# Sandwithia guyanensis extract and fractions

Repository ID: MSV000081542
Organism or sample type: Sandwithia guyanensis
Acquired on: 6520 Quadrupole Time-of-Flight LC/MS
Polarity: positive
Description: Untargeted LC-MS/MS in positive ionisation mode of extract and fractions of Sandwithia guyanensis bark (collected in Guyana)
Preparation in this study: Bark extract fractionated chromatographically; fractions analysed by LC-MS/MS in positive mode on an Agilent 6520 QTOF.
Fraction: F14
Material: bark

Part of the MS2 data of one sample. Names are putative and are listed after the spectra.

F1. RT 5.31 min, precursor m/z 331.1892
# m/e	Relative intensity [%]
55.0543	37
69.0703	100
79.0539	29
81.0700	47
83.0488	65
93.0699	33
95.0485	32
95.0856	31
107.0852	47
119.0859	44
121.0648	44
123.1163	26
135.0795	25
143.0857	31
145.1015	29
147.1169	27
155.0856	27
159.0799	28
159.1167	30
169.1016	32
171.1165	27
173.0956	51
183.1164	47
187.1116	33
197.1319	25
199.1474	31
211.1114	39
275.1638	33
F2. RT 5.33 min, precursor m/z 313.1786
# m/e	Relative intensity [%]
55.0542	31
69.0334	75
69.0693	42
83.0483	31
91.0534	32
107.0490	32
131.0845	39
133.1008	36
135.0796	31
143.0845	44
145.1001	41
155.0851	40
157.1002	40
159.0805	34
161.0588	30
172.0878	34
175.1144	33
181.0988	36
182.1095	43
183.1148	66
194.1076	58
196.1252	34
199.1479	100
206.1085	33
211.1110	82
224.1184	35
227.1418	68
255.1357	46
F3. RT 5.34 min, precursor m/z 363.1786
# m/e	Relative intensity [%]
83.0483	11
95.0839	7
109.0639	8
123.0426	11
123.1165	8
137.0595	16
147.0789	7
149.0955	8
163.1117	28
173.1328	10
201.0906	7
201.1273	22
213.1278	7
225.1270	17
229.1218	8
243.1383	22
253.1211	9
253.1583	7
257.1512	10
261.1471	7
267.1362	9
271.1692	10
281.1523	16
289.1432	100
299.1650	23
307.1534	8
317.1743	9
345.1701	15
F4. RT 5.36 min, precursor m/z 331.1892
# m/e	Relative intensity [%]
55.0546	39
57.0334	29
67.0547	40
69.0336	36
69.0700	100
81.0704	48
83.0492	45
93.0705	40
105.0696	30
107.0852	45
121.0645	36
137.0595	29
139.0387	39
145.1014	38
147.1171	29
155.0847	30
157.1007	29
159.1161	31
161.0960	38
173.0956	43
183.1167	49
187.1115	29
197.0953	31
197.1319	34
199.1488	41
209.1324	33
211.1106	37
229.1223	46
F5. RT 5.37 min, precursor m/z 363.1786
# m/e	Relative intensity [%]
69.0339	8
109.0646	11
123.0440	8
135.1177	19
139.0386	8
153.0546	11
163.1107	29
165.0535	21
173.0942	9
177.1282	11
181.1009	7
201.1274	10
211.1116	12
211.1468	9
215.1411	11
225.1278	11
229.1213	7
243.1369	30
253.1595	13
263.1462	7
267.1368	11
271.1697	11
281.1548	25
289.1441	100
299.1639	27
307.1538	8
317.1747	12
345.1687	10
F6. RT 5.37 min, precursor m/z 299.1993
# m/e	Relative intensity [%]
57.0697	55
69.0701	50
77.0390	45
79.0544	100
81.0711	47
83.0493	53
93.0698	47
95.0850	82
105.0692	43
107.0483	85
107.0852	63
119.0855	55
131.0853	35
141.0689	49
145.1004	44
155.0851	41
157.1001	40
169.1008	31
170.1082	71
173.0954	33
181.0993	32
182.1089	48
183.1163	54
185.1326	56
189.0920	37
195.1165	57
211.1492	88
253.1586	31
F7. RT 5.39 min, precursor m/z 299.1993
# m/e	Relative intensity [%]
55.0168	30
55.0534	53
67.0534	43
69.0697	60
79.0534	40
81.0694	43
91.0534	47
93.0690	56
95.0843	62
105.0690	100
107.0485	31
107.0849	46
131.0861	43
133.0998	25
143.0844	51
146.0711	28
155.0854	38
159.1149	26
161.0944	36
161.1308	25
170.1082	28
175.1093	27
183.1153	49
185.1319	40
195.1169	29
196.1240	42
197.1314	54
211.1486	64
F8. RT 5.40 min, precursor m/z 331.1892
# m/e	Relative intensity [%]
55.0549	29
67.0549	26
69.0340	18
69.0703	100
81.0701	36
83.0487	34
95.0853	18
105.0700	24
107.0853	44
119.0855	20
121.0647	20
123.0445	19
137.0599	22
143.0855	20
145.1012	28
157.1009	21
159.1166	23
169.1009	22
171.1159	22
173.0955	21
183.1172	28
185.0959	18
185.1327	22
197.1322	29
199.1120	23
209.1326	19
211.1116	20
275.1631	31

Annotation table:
F1 (331.1892): Composition C20H27O4+; not identified further.
F2 (313.1786): Composition C20H25O3+; not identified further.
Chance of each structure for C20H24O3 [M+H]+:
  trenbolone acetate, CC(=O)OC1CCC2C3CCC4=CC(=O)CCC4=C3C=CC12C 0.32
  CC1CCC2=C(C=CC=CC1(C)CCc1ccoc1)C(=O)OC2 0.03
  other 0.65
F3 (363.1786): Likely formula C20H26O6 ([M+H]+, ion C20H27O6+).
F4 (331.1892): Likely formula C20H26O4 ([M+H]+, ion C20H27O4+).
F5 (363.1786): Likely formula C20H26O6 ([M+H]+, ion C20H27O6+).
F6 (299.1993): Composition C20H27O2+; not identified further. Confidence 1.00.
F7 (299.1993): Composition C20H27O2+; not identified further.
F8 (331.1892): Likely formula C20H26O4 ([M+H]+, ion C20H27O4+).
